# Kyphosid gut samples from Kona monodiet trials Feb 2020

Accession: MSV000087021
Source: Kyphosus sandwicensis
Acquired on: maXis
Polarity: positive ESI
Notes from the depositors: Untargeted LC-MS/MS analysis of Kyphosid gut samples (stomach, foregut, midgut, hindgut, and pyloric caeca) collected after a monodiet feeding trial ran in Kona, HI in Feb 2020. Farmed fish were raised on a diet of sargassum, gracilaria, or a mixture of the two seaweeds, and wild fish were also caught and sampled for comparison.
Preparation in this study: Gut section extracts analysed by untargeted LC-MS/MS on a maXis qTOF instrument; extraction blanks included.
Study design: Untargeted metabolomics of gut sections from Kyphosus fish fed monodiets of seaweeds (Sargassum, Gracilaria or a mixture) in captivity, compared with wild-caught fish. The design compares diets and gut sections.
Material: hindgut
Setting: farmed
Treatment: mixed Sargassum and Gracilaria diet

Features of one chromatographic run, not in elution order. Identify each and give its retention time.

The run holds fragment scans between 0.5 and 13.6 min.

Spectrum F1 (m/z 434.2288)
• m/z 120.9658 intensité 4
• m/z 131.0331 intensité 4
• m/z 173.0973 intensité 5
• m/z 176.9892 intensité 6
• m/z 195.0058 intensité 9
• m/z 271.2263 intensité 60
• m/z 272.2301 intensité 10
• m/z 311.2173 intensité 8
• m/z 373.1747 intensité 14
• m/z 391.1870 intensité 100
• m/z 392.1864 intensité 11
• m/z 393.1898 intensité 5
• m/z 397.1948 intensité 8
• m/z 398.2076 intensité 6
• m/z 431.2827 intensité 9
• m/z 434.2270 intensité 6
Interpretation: [M+Na]+ of LPE 13:0, C18H38NO7P. Another ion of the same compound would help confirm this. RT 5.7 min.
Peak formulas, by exact mass: 434.2270 C18H38NNaO7P+ (precursor) | 391.1870 C16H33NaO7P+ loss of C2H5N | 173.0973 C12H13O+

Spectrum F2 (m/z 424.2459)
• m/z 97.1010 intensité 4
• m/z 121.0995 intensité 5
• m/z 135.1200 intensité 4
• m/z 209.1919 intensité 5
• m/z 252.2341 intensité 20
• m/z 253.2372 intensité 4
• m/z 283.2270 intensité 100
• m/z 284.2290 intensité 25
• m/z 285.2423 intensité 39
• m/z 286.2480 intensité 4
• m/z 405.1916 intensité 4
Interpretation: Level 3: LPE 14:1 | C19H38NO7P | [M+H]+. RT 5.8 min.
Peak formulas, by exact mass: 283.2270 C17H31O3+ loss of C2H8NO4P

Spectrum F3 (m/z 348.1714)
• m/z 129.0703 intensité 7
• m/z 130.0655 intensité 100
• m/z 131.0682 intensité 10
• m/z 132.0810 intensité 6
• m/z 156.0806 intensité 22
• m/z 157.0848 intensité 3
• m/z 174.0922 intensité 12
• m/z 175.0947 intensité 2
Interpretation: C21H22N3O2+; most likely C21H21N3O2 as [M+H]+. No structure assigned. Likely class: Indoles and derivatives. RT 5.1 min.
Peak formulas, by exact mass: 174.0922 C11H12NO+ loss of C10H10N2O | 156.0806 C11H10N+ loss of C10H12N2O2 | 132.0810 C9H10N+ | 130.0655 C9H8N+ | 129.0703 C10H9+
Structure candidates for C21H21N3O2 [M+H]+, most likely first: 0.14 O=C(Cc1c[nH]c2ccccc12)NC(CO)Cc1c[nH]c2ccccc12 (in silico) | 0.86 none of these

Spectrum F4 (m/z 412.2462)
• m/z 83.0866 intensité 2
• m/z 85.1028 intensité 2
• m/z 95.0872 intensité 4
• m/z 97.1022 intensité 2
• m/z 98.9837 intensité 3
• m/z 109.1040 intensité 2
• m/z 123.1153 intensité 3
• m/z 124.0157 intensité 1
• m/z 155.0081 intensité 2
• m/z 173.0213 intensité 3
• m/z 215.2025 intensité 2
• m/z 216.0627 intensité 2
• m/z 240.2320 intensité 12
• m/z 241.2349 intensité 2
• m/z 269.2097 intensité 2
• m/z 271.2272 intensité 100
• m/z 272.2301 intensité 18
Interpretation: [M+H]+ of LPE 13:0, C18H38NO7P (rule-based lipid annotation). RT 5.7 min.
Peak formulas, by exact mass: 271.2272 C16H31O3+ loss of C2H8NO4P | 240.2320 C15H30NO+ loss of C3H9O6P

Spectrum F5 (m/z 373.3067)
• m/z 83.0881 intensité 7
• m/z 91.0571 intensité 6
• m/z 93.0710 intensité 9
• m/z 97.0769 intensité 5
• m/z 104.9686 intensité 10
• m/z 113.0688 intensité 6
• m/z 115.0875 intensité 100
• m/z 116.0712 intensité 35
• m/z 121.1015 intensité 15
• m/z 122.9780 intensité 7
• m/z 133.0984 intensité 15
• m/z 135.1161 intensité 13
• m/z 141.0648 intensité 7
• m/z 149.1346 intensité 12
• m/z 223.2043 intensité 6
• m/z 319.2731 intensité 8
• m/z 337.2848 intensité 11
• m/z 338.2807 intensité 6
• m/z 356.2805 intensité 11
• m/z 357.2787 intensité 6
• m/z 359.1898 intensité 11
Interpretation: C20H41N2O4+; most likely C20H40N2O4 as [M+H]+. No structure assigned. Likely class: Carboxylic acids and derivatives. RT 5.4 min.
Peak formulas, by exact mass: 356.2805 C20H38NO4+ loss of NH3 | 133.0984 C5H13N2O2+ | 121.1015 C9H13+ | 116.0712 C5H10NO2+ | 115.0875 C5H11N2O+ | 97.0769 C5H9N2+ | 93.0710 C7H9+
Structure candidates for C20H40N2O4 [M+H]+, most likely first: 0.18 CCCCCCCCCCCCC(O)CC(=O)NC(CCCN)C(=O)O (in silico) | 0.82 none of these
